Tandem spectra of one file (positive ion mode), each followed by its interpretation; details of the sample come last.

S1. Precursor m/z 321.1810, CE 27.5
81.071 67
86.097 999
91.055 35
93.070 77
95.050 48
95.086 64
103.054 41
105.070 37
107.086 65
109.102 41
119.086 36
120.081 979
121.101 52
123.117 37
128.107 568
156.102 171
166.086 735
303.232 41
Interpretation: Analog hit: 2-pentanamido-3-phenylpropanoic acid | CCCCC(=O)NC(Cc1ccccc1)C(=O)O | [M+H]+ | delta +71.0371 | +C3H5NO. Likely C17H24N2O4, observed as [M+H]+. The link is tentative.

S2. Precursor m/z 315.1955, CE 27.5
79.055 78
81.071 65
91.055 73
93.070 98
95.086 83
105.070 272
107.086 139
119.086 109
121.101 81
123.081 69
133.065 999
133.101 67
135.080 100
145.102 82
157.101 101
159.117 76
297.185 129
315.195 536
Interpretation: Composition C20H27O3+; not identified further. (p = 1.00).

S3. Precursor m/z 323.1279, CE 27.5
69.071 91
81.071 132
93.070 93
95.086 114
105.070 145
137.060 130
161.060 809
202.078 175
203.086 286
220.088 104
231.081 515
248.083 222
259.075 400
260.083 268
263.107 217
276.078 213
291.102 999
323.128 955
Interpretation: Composition C20H19O4+; not identified further. (p = 1.00).

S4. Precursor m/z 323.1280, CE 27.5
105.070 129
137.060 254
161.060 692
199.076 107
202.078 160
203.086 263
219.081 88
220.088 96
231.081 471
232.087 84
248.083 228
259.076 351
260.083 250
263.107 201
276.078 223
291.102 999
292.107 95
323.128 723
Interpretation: Composition C20H19O4+; not identified further. (p = 1.00).

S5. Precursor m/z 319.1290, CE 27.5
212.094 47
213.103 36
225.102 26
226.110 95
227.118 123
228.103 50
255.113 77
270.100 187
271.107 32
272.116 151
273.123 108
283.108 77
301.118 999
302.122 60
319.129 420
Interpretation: Ion C16H19N2O5+, likely [M+H]+ of C16H18N2O5; structure open. (p = 0.81).

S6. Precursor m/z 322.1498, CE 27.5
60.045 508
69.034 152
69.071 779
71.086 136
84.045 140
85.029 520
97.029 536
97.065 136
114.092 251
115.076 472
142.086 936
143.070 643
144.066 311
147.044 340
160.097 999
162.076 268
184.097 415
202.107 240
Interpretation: Ion C13H24NO8+, likely [M+H]+ of C13H23NO8; structure open. (p = 0.97).

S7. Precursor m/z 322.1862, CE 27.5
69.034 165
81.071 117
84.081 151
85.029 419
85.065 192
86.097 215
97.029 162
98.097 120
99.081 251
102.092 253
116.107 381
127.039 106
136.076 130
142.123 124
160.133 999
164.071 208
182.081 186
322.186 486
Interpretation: Composition C14H28NO7+; not identified further. (p = 0.97).

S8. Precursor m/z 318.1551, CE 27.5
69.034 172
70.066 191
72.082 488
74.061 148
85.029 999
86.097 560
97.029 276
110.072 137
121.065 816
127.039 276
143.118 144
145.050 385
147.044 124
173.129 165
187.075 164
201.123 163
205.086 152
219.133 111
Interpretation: Peaks explained: 145.050 C6H9O4+, 121.065 C8H9O+, 97.029 C5H5O2+, 85.029 C4H5O2+. Composition C14H24NO7+; not identified further. (p = 1.00).

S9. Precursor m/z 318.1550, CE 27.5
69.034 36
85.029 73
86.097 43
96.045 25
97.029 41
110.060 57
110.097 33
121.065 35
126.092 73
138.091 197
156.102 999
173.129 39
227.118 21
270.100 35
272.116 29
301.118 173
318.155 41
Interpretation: Ion C14H24NO7+, likely [M+H]+ of C14H23NO7; structure open. (p = 0.96).

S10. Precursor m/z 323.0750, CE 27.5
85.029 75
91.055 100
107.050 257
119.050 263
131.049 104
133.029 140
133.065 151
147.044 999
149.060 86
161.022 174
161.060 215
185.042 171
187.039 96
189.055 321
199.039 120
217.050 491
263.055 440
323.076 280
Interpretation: Ion C15H15O8+, likely [M+H]+ of C15H14O8; structure open. (p = 0.98).
Candidates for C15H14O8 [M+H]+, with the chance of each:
O=C1CC(c2ccc(O)cc2)C2(O1)C(=O)OC1C(O)COC12O, p=0.38
O=C1OC(CO)(C(=O)C=Cc2ccccc2O)C(=O)OC1CO, p=0.03
other, p=0.59

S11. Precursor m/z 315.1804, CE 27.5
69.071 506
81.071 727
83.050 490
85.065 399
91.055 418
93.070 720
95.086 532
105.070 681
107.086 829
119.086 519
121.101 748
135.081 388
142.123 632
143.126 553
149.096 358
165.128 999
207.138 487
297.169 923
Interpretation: Peaks explained: 165.128 C11H17O+, 121.101 C9H13+, 107.086 C8H11+. Composition C16H27O6+; not identified further. (p = 0.99).

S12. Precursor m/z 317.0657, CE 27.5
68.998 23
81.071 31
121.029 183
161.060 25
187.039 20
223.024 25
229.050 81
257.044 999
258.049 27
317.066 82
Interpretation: Fragments: 257.044 C14H9O5+, 229.050 C13H9O4+, 121.029 C7H5O2+. Formula only (level 4): ion C16H13O7+; adduct uncertain.

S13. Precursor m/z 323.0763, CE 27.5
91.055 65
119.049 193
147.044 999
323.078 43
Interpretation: Composition C15H15O8+; not identified further. (p = 0.98).
Candidates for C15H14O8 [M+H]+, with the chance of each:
O=C(C=Cc1ccc(O)cc1)OC1=C(O)C(C(O)CO)OC1=O, p=0.08
O=C(C=Cc1ccc(O)cc1)OC1=C(O)C(=O)OC1C(O)CO, p=0.05
other, p=0.87

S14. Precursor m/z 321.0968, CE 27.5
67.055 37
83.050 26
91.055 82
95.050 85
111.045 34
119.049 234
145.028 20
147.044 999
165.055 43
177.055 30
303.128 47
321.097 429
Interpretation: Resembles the [M+H-H2O]+ spectrum of Chlorogenic Acid (O=C(C=Cc1ccc(O)c(O)c1)OC1CC(O)(C(=O)O)CC(O)C1O, m/z 337.0918); the precursor differs by -O. Ion formula C16H17O7+. The link is tentative.

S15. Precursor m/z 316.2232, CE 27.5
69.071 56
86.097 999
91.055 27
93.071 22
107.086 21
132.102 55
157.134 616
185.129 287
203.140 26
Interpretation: Ion C15H30N3O4+, likely [M+H]+ of C15H29N3O4; structure open. (p = 0.98).
Candidates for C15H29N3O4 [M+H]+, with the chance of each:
Ala-Ile-Ile, CCC(C)C(NC(=O)C(NC(=O)C(C)N)C(C)CC)C(=O)O, p=0.08
Ala-Ile-Leu, CCC(C)C(NC(=O)C(C)N)C(=O)NC(CC(C)C)C(=O)O, p=0.06
Ala-Leu-Ile, CCC(C)C(NC(=O)C(CC(C)C)NC(=O)C(C)N)C(=O)O, p=0.05
Ala-Leu-Leu, CC(C)CC(NC(=O)C(CC(C)C)NC(=O)C(C)N)C(=O)O, p=0.03
other, p=0.78

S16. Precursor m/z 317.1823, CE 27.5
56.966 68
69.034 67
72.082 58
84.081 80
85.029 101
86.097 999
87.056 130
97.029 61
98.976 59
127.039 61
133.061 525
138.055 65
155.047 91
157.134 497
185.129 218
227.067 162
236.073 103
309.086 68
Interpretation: Fragment formulas: 185.129 C9H17N2O2+, 157.134 C8H17N2O+, 133.061 C4H9N2O3+, 86.097 C5H12N+. Ion C13H25N4O5+, likely [M+H]+ of C13H24N4O5; structure open. (p = 0.94).
Candidates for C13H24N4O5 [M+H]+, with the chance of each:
Ala-Ile-Asn, CCC(C)C(NC(=O)C(C)N)C(=O)NC(CC(N)=O)C(=O)O, p=0.16
other, p=0.84

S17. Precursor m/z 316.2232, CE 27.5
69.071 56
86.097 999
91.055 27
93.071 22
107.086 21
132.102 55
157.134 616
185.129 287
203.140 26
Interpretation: Assigned ions: 157.134 C8H17N2O+, 86.097 C5H12N+. Ion C15H30N3O4+, likely [M+H]+ of C15H29N3O4; structure open. (p = 0.98).
Candidates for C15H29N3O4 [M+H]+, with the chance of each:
Ala-Ile-Ile, CCC(C)C(NC(=O)C(NC(=O)C(C)N)C(C)CC)C(=O)O, p=0.08
Ala-Ile-Leu, CCC(C)C(NC(=O)C(C)N)C(=O)NC(CC(C)C)C(=O)O, p=0.06
Ala-Leu-Ile, CCC(C)C(NC(=O)C(CC(C)C)NC(=O)C(C)N)C(=O)O, p=0.05
Ala-Leu-Leu, CC(C)CC(NC(=O)C(CC(C)C)NC(=O)C(C)N)C(=O)O, p=0.03
other, p=0.78

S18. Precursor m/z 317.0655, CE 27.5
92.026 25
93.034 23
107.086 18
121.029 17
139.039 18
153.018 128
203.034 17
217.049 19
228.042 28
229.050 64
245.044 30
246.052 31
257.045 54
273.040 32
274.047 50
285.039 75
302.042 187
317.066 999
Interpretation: Composition C16H13O7+; not identified further. (p = 1.00).

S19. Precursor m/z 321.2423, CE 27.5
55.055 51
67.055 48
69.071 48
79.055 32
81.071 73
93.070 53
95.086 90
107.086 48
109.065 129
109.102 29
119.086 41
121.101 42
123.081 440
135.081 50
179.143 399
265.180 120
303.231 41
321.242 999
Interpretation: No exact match. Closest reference: FA 18:3;O ([M+H-H2O]+ 277.2162), shifted by +44.0262 (+C2H4O). Ion formula C20H33O3+. The formula is firmer than the structure.

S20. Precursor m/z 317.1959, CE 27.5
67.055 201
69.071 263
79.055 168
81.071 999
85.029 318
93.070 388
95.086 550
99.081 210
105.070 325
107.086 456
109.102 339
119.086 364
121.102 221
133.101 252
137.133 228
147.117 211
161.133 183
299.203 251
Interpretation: Fragment formulas: 119.086 C9H11+, 109.102 C8H13+, 107.086 C8H11+, 95.086 C7H11+, 93.070 C7H9+, 81.071 C6H9+. Ion C16H29O6+, likely [M+H]+ of C16H28O6; structure open. (p = 0.77).

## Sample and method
Study organism: Solidago canadensis
Mass spectrometer: Q Exactive
Study: Reference metabolome of Solidago canadensis, several tissues, redundant spectra removed
